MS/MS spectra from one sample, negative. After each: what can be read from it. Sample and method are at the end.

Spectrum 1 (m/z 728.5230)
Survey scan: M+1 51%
strong (>30%): 267.233 [C17H31O2-] 281.249 [C18H33O2-]
medium (5-30%): 78.959 [O3P-] 140.012 [C2H7NO4P-] 295.265 [C19H35O2-]
weak (<5%): 196.037 253.218 [C16H29O2-]
Assignment: Head-group and chain ions give phosphatidylethanolamine: PE 17:1_18:1, C40H76NO8P, [M-H]-. Elutes at 108 s. CE 77.

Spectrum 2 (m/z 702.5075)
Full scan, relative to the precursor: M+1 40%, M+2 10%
strong (>30%): 255.233 [C16H31O2-] 267.233 [C17H31O2-]
medium (5-30%): 78.959 [O3P-]
weak (<5%): 140.012 [C2H7NO4P-] 196.038 253.217 281.249
Assignment: Head-group and chain ions give phosphatidylethanolamine: PE 16:0_17:1, C38H74NO8P, [M-H]-. Elutes at 108 s. CE 77.

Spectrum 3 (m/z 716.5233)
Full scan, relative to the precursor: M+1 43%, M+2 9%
strong (>30%): 255.233 [C16H31O2-] 281.249 [C18H33O2-]
medium (5-30%): 78.959 [O3P-] 140.012 [C2H7NO4P-] 253.217 [C16H29O2-]
weak (<5%): 196.038 267.234 452.279
Assignment: Head-group and chain ions give phosphatidylethanolamine: PE 16:0_18:1, C39H76NO8P, [M-H]-. Chain lengths come from the fragments; sn-positions and double-bond positions are open. Elutes at 108 s. CE 77.

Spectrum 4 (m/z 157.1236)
strong (>30%): 59.014 [C2H3O2- loss of C7H14] 157.123 [C9H17O2- precursor]
medium (5-30%): 50.081 64.036 112.923 113.872 130.041
Assignment: Likely formula C9H18O2 ([M-H]-, ion C9H17O2-). Elutes at 109 s. CE 77.
Candidates for C9H18O2 [M-H]-, with the chance of each: 0.33 3,5,5-trimethyl-hexanoic acid, CC(CC(=O)O)CC(C)(C)C; 0.03 Heptyl acetate, CCCCCCCOC(C)=O; 0.64 something else

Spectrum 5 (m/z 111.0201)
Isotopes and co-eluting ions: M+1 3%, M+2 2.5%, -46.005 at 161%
strong (>30%): 41.999 [CNO- loss of C3H3NO] 111.020 [C4H3N2O2- precursor]
weak (<5%): 74.948 83.013
Assignment: Composition C4H3N2O2-; not identified further. Elutes at 109 s. CE 77.

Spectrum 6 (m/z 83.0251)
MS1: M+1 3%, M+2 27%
strong (>30%): 41.015 83.025 [C3H3N2O- precursor]
medium (5-30%): 40.007 40.019 [C2H2N- loss of HNCO] 68.002 [C2N2O-•]
weak (<5%): 41.999 [CNO- loss of C2H3N]
Assignment: Composition C3H3N2O-; not identified further. Elutes at 109 s. CE 77.

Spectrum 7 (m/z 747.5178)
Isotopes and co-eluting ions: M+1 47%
strong (>30%): 255.233 [C16H31O2-] 281.249 [C18H33O2-]
medium (5-30%): 78.959 [O3P-] 152.996 [C3H6O5P-] 747.517 [C40H76O10P- precursor]
weak (<5%): 171.006 [C3H8O6P-] 253.218 281.208 281.220 281.289
Assignment: Fragments are those of a phosphatidylglycerol (or its isomer BMP). Mass fits PG 16:0_18:1, C40H77O10P, as [M-H]-. Elutes at 110 s. CE 77.

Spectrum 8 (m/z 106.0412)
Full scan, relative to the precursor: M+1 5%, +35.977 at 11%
strong (>30%): 41.015 106.041 [C5H4N3- precursor]
medium (5-30%): 64.019 [C4H2N- loss of CH2N2] 65.015 [C3HN2- loss of C2H3N]
weak (<5%): 64.007
Assignment: Likely formula C5H5N3 ([M-H]-, ion C5H4N3-). Elutes at 110 s. CE 77.
Candidates for C5H5N3 [M-H]-, with the chance of each: 0.11 5-ethynyl-1H-imidazol-2-amine, C#Cc1cnc(N)[nH]1; 0.04 CC(CC#N)=NC#N (in silico); 0.85 something else

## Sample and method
Species: Escherichia coli
Acquired on: Thermo Orbitrap Exploris 240
Preparation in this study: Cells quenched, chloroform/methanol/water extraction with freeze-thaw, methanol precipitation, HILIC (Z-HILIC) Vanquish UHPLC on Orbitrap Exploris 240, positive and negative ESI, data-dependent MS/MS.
Time: 2 h
Strain: clinical isolate
Material: bacterial cell pellet
Treatment: untreated growth control
This injection: timepoint: 2h
Study: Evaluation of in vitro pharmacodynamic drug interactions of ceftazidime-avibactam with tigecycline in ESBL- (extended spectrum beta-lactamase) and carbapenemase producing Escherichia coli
